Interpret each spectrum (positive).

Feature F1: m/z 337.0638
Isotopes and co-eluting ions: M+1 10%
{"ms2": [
  {"m_z": 126.029, "h": 1},
  {"m_z": 141.041, "h": 3},
  {"m_z": 152.009, "h": 2},
  {"m_z": 169.036, "h": 100, "assignment": "C5H5N4O3+"},
  {"m_z": 218.869, "h": 1}
]}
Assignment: Composition C10H9N8O6+; not identified further. Observed at 1.2 min. CE 32.

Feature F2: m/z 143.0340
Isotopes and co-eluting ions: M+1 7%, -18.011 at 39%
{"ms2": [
  {"m_z": 57.034, "h": 4, "assignment": "C3H5O+ (loss of C3H2O3)"},
  {"m_z": 59.013, "h": 2, "assignment": "C2H3O2+ (loss of C4H4O2)"},
  {"m_z": 68.997, "h": 8, "assignment": "C3HO2+ (loss of C3H6O2)"},
  {"m_z": 69.033, "h": 3, "assignment": "C4H5O+ (loss of C2H2O3)"},
  {"m_z": 83.013, "h": 2, "assignment": "C4H3O2+ (loss of C2H4O2)"},
  {"m_z": 101.023, "h": 23, "assignment": "C4H5O3+ (loss of C2H2O)"},
  {"m_z": 111.008, "h": 2, "assignment": "C5H3O3+ (loss of CH4O)"},
  {"m_z": 115.039, "h": 7, "assignment": "C5H7O3+ (loss of CO)"},
  {"m_z": 119.034, "h": 3},
  {"m_z": 125.024, "h": 8, "assignment": "C6H5O3+ (loss of H2O)"},
  {"m_z": 126.091, "h": 4},
  {"m_z": 143.034, "h": 100, "assignment": "precursor"}
]}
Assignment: Composition C6H7O4+; not identified further. Observed at 1.2 min. CE 32.

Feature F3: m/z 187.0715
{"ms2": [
  {"m_z": 70.065, "h": 9, "assignment": "C4H8N+"},
  {"m_z": 84.044, "h": 2},
  {"m_z": 116.071, "h": 100, "assignment": "C5H10NO2+ (loss of C2HNO2)"}
]}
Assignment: Composition C7H11N2O4+; not identified further. Observed at 1.2 min. CE 32.

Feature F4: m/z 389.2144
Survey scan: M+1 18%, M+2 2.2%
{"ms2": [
  {"m_z": 60.056, "h": 4},
  {"m_z": 70.065, "h": 8, "assignment": "C4H8N+"},
  {"m_z": 72.081, "h": 13, "assignment": "C4H10N+"},
  {"m_z": 115.087, "h": 4, "assignment": "C5H11N2O+"},
  {"m_z": 116.071, "h": 8, "assignment": "C5H10NO2+"},
  {"m_z": 127.087, "h": 5, "assignment": "C6H11N2O+"},
  {"m_z": 142.095, "h": 4},
  {"m_z": 158.093, "h": 13, "assignment": "C6H12N3O2+"},
  {"m_z": 175.119, "h": 47, "assignment": "C6H15N4O2+"},
  {"m_z": 187.108, "h": 35, "assignment": "C8H15N2O3+"},
  {"m_z": 215.101, "h": 5},
  {"m_z": 257.160, "h": 5, "assignment": "C11H21N4O3+"},
  {"m_z": 274.187, "h": 90, "assignment": "C11H24N5O3+"},
  {"m_z": 389.214, "h": 100, "assignment": "precursor"}
]}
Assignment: Ion C15H29N6O6+, likely [M+H]+ of C15H28N6O6; structure open. Class: Polypeptides. Observed at 1.2 min. CE 32.
Chance of each structure for C15H28N6O6 [M+H]+: aspartylvalylarginine, CC(C)C(NC(=O)C(N)CC(=O)O)C(=O)NC(CCCN=C(N)N)C(=O)O 0.43 | not listed 0.57

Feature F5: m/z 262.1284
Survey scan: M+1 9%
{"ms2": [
  {"m_z": 60.081, "h": 10, "assignment": "C3H10N+"},
  {"m_z": 84.081, "h": 1},
  {"m_z": 85.028, "h": 65, "assignment": "C4H5O2+"},
  {"m_z": 101.023, "h": 5, "assignment": "C4H5O3+"},
  {"m_z": 103.039, "h": 7, "assignment": "C4H7O3+"},
  {"m_z": 119.034, "h": 1},
  {"m_z": 144.102, "h": 5, "assignment": "C7H14NO2+"},
  {"m_z": 185.044, "h": 3, "assignment": "C8H9O5+ (loss of C3H11NO)"},
  {"m_z": 198.115, "h": 1},
  {"m_z": 203.055, "h": 8, "assignment": "C8H11O6+ (loss of C3H9N)"},
  {"m_z": 214.109, "h": 1},
  {"m_z": 216.123, "h": 1},
  {"m_z": 244.119, "h": 1},
  {"m_z": 262.129, "h": 100, "assignment": "precursor"}
]}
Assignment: C11H19NO6, seen as [M+H]+: CAR 4:1;O2. Compound class: acylcarnitine. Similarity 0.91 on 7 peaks. Observed at 1.2 min. CE 32.

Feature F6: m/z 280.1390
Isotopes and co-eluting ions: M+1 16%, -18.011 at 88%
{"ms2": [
  {"m_z": 72.081, "h": 12, "assignment": "C4H10N+"},
  {"m_z": 84.081, "h": 6},
  {"m_z": 97.028, "h": 4, "assignment": "C5H5O2+"},
  {"m_z": 118.086, "h": 16, "assignment": "C5H12NO2+"},
  {"m_z": 127.039, "h": 5, "assignment": "C6H7O3+"},
  {"m_z": 130.086, "h": 9},
  {"m_z": 143.058, "h": 3},
  {"m_z": 161.068, "h": 3},
  {"m_z": 196.099, "h": 5},
  {"m_z": 198.113, "h": 11, "assignment": "C10H16NO3+ (loss of CH6O4)"},
  {"m_z": 216.123, "h": 44, "assignment": "C10H18NO4+ (loss of CH2O2 + H2O)"},
  {"m_z": 234.133, "h": 11, "assignment": "C10H20NO5+ (loss of CH2O2)"},
  {"m_z": 244.119, "h": 39, "assignment": "C11H18NO5+ (loss of 2 H2O)"},
  {"m_z": 262.129, "h": 100, "assignment": "C11H20NO6+ (loss of H2O)"}
]}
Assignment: Level 3: related to the [M+H]+ ion of a known compound, CC(C)CC(NC(C=O)C(O)C(O)C(O)CO)C(=O)O, with -CH2 (-14.0157 Da). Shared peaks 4, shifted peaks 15. Likely C11H21NO7, observed as [M+H]+. Reads as one CH2 fewer (demethylated form or lower homolog). The scaffold is a hypothesis. Observed at 1.2 min. CE 32.

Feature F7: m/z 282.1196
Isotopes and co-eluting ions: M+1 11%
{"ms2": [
  {"m_z": 150.078, "h": 100, "assignment": "C6H8N5+"},
  {"m_z": 150.100, "h": 2},
  {"m_z": 282.120, "h": 11, "assignment": "precursor"}
]}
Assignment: Composition C11H16N5O4+; not identified further. Observed at 1.3 min. CE 32.

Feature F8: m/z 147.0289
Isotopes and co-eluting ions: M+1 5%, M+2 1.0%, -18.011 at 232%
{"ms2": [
  {"m_z": 68.997, "h": 50, "assignment": "C3HO2+ (loss of C2H6O3)"},
  {"m_z": 73.019, "h": 17},
  {"m_z": 87.008, "h": 48, "assignment": "C3H3O3+ (loss of C2H4O2)"},
  {"m_z": 111.008, "h": 38, "assignment": "C5H3O3+ (loss of 2 H2O)"},
  {"m_z": 129.018, "h": 100, "assignment": "C5H5O4+ (loss of H2O)"}
]}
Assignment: Composition C5H7O5+; not identified further. Possibly formed in the source. Observed at 1.3 min. CE 32.

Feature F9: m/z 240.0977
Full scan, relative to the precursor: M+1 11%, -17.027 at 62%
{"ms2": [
  {"m_z": 70.065, "h": 1},
  {"m_z": 84.044, "h": 100, "assignment": "C4H6NO+"},
  {"m_z": 101.071, "h": 1},
  {"m_z": 129.066, "h": 28, "assignment": "C5H9N2O2+"},
  {"m_z": 130.050, "h": 21, "assignment": "C5H8NO3+"},
  {"m_z": 167.082, "h": 6, "assignment": "C8H11N2O2+ (loss of C2H3NO2)"},
  {"m_z": 181.061, "h": 2},
  {"m_z": 195.077, "h": 14, "assignment": "C9H11N2O3+ (loss of CH3NO)"},
  {"m_z": 210.113, "h": 4},
  {"m_z": 212.104, "h": 2},
  {"m_z": 223.071, "h": 47, "assignment": "C10H11N2O4+ (loss of NH3)"}
]}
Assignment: Composition C10H14N3O4+; not identified further. Class: Carboxylic acids and derivatives. Observed at 1.2 min. CE 32.
Chance of each structure for C10H13N3O4 [M+H]+: N-(2,6-dioxopiperidin-3-yl)-5-oxopyrrolidine-2-carboxamide, O=C1CCC(NC(=O)C2CCC(=O)N2)C(=O)N1 0.22 | not listed 0.78

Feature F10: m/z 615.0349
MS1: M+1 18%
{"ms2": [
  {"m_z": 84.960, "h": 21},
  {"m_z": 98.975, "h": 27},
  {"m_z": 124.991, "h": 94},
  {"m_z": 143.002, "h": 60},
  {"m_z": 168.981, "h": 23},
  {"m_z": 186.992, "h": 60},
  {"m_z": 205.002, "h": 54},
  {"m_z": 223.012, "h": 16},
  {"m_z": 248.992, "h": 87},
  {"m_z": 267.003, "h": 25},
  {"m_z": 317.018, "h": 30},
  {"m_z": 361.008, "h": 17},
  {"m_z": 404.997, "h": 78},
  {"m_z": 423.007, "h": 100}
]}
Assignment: No annotation. Observed at 1.3 min. CE 32.

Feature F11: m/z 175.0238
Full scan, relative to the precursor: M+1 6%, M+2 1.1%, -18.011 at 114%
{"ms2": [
  {"m_z": 61.029, "h": 2},
  {"m_z": 68.997, "h": 22, "assignment": "C3HO2+"},
  {"m_z": 87.007, "h": 6, "assignment": "C3H3O3+ (loss of C3H4O3)"},
  {"m_z": 111.008, "h": 54, "assignment": "C5H3O3+ (loss of CH2O2 + H2O)"},
  {"m_z": 115.003, "h": 10, "assignment": "C4H3O4+ (loss of C2H4O2)"},
  {"m_z": 116.070, "h": 4},
  {"m_z": 129.018, "h": 70, "assignment": "C5H5O4+ (loss of CH2O2)"},
  {"m_z": 129.040, "h": 4},
  {"m_z": 138.977, "h": 3},
  {"m_z": 139.003, "h": 100},
  {"m_z": 157.014, "h": 7, "assignment": "C6H5O5+ (loss of H2O)"},
  {"m_z": 158.092, "h": 2}
]}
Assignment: Composition C6H7O6+; not identified further. Possibly formed in the source. Observed at 1.3 min. CE 32.

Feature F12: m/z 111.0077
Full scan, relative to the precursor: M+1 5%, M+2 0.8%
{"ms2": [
  {"m_z": 55.018, "h": 4, "assignment": "C3H3O+ (loss of C2O2)"},
  {"m_z": 68.997, "h": 100, "assignment": "C3HO2+ (loss of C2H2O)"},
  {"m_z": 111.008, "h": 16, "assignment": "precursor"}
]}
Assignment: Composition C5H3O3+; not identified further. Observed at 1.3 min. CE 32.

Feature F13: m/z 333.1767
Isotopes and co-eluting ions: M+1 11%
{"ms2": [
  {"m_z": 60.044, "h": 8, "assignment": "C2H6NO+"},
  {"m_z": 70.065, "h": 7, "assignment": "C4H8N+"},
  {"m_z": 72.081, "h": 25, "assignment": "C4H10N+"},
  {"m_z": 130.050, "h": 39, "assignment": "C5H8NO3+"},
  {"m_z": 147.077, "h": 100, "assignment": "C5H11N2O3+"},
  {"m_z": 158.974, "h": 13},
  {"m_z": 159.114, "h": 9, "assignment": "C7H15N2O2+"},
  {"m_z": 187.108, "h": 7, "assignment": "C8H15N2O3+"},
  {"m_z": 210.112, "h": 38, "assignment": "C11H16NO3+"},
  {"m_z": 216.098, "h": 8, "assignment": "C8H14N3O4+"},
  {"m_z": 217.082, "h": 13, "assignment": "C8H13N2O5+"},
  {"m_z": 234.109, "h": 50, "assignment": "C8H16N3O5+ (loss of C5H9NO)"},
  {"m_z": 240.123, "h": 60, "assignment": "C12H18NO4+ (loss of CH7N3O2)"},
  {"m_z": 333.181, "h": 34, "assignment": "precursor"}
]}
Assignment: Ion C13H25N4O6+, likely [M+H]+ of C13H24N4O6; structure open. Observed at 1.2 min. CE 32.
Chance of each structure for C13H24N4O6 [M+H]+: Val-Ser-Gln, CC(C)C(N)C(=O)NC(CO)C(=O)NC(CCC(N)=O)C(=O)O 0.43 | not listed 0.57

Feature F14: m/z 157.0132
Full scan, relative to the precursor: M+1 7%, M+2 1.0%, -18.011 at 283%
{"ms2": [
  {"m_z": 68.997, "h": 23, "assignment": "C3HO2+ (loss of C3H4O3)"},
  {"m_z": 111.008, "h": 93, "assignment": "C5H3O3+ (loss of CH2O2)"},
  {"m_z": 139.003, "h": 100},
  {"m_z": 157.014, "h": 2, "assignment": "precursor"}
]}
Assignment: Composition C6H5O5+; not identified further. Possibly formed in the source. Observed at 1.3 min. CE 32.

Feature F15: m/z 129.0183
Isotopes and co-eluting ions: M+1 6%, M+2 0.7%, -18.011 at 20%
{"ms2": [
  {"m_z": 68.997, "h": 100, "assignment": "C3HO2+ (loss of C2H4O2)"},
  {"m_z": 76.958, "h": 4},
  {"m_z": 87.008, "h": 13, "assignment": "C3H3O3+ (loss of C2H2O)"},
  {"m_z": 111.008, "h": 5, "assignment": "C5H3O3+ (loss of H2O)"},
  {"m_z": 129.018, "h": 5, "assignment": "precursor"}
]}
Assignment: Composition C5H5O4+; not identified further. Possibly formed in the source. Observed at 1.2 min. CE 32.

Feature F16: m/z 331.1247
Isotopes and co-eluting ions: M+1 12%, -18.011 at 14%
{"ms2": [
  {"m_z": 60.045, "h": 18, "assignment": "C2H6NO+"},
  {"m_z": 84.044, "h": 13, "assignment": "C4H6NO+"},
  {"m_z": 88.039, "h": 7, "assignment": "C3H6NO2+"},
  {"m_z": 106.050, "h": 100, "assignment": "C3H8NO3+"},
  {"m_z": 116.034, "h": 9, "assignment": "C4H6NO3+"},
  {"m_z": 117.066, "h": 17, "assignment": "C4H9N2O2+"},
  {"m_z": 141.066, "h": 12, "assignment": "C6H9N2O2+"},
  {"m_z": 145.061, "h": 93, "assignment": "C5H9N2O3+"},
  {"m_z": 163.071, "h": 64, "assignment": "C5H11N2O4+"},
  {"m_z": 169.061, "h": 49, "assignment": "C7H9N2O3+"},
  {"m_z": 198.087, "h": 11, "assignment": "C8H12N3O3+"},
  {"m_z": 202.082, "h": 21, "assignment": "C7H12N3O4+"},
  {"m_z": 295.102, "h": 11},
  {"m_z": 313.114, "h": 48, "assignment": "C12H17N4O6+ (loss of H2O)"}
]}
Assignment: Ion C12H19N4O7+, likely [M+H]+ of C12H18N4O7; structure open. Class: Polypeptides. Observed at 1.2 min. CE 32.
Chance of each structure: O=C(CNC(=O)C1CCC(=O)N1)NCC(=O)NC(CO)C(=O)O as [M+H]+ (in silico) 0.17 | NC(CCC(=O)O)C(=O)NCC(=O)NCC(=O)NC(CO)C(=O)O as [M+H-H2O]+ (in silico) 0.03 | not listed 0.80

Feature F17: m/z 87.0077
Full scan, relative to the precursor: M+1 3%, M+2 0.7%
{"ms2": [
  {"m_z": 68.997, "h": 100, "assignment": "C3HO2+ (loss of H2O)"},
  {"m_z": 69.070, "h": 1},
  {"m_z": 87.008, "h": 25, "assignment": "precursor"}
]}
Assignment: Composition C3H3O3+; not identified further. Observed at 1.2 min. CE 32.

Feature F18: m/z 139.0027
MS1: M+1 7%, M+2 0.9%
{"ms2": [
  {"m_z": 55.018, "h": 4},
  {"m_z": 68.997, "h": 100, "assignment": "C3HO2+ (loss of C3H2O2)"},
  {"m_z": 111.008, "h": 93, "assignment": "C5H3O3+ (loss of CO)"},
  {"m_z": 139.003, "h": 5, "assignment": "precursor"}
]}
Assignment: Composition C6H3O4+; not identified further. Observed at 1.3 min. CE 32.
Chance of each structure for C6H4O5 [M+H-H2O]+: 2-hydroxy-6-oxopyran-4-carboxylic acid, O=C(O)c1cc(O)oc(=O)c1 0.05 | 4-hydroxy-6-oxopyran-3-carboxylic acid, O=C(O)c1coc(=O)cc1O 0.05 | 4-hydroxy-6-oxopyran-2-carboxylic acid, O=C(O)c1cc(O)cc(=O)o1 0.04 | not listed 0.86

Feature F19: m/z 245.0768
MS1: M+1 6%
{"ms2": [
  {"m_z": 74.024, "h": 6, "assignment": "C2H4NO2+"},
  {"m_z": 84.044, "h": 71, "assignment": "C4H6NO+"},
  {"m_z": 88.039, "h": 19, "assignment": "C3H6NO2+"},
  {"m_z": 116.034, "h": 13, "assignment": "C4H6NO3+"},
  {"m_z": 116.071, "h": 3},
  {"m_z": 134.045, "h": 100, "assignment": "C4H8NO4+"},
  {"m_z": 139.051, "h": 4, "assignment": "C6H7N2O2+"},
  {"m_z": 155.082, "h": 3},
  {"m_z": 181.061, "h": 14, "assignment": "C8H9N2O3+ (loss of CH2O2 + H2O)"},
  {"m_z": 182.045, "h": 5, "assignment": "C8H8NO4+ (loss of CH5NO2)"},
  {"m_z": 199.072, "h": 7, "assignment": "C8H11N2O4+ (loss of CH2O2)"},
  {"m_z": 209.055, "h": 3},
  {"m_z": 227.064, "h": 17},
  {"m_z": 245.076, "h": 22, "assignment": "precursor"}
]}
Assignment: Composition C9H13N2O6+; not identified further. Observed at 1.2 min. CE 32.

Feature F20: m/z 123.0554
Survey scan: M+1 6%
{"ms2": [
  {"m_z": 78.034, "h": 1, "assignment": "C5H4N+ (loss of CH3NO)"},
  {"m_z": 80.050, "h": 8, "assignment": "C5H6N+ (loss of HNCO)"},
  {"m_z": 95.048, "h": 1},
  {"m_z": 96.044, "h": 2, "assignment": "C5H6NO+ (loss of HCN)"},
  {"m_z": 106.029, "h": 1, "assignment": "C6H4NO+ (loss of NH3)"},
  {"m_z": 123.055, "h": 100, "assignment": "precursor"}
]}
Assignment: Composition C6H7N2O+; not identified further. Class: Pyridines and derivatives. Observed at 1.3 min. CE 32.

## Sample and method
Source: Homo sapiens
Mass spectrometer: Thermo Q Exactive HF-X Orbitrap
Birth outcome: Live birth
Clinical group: low semen quality
Material: seminal plasma
Run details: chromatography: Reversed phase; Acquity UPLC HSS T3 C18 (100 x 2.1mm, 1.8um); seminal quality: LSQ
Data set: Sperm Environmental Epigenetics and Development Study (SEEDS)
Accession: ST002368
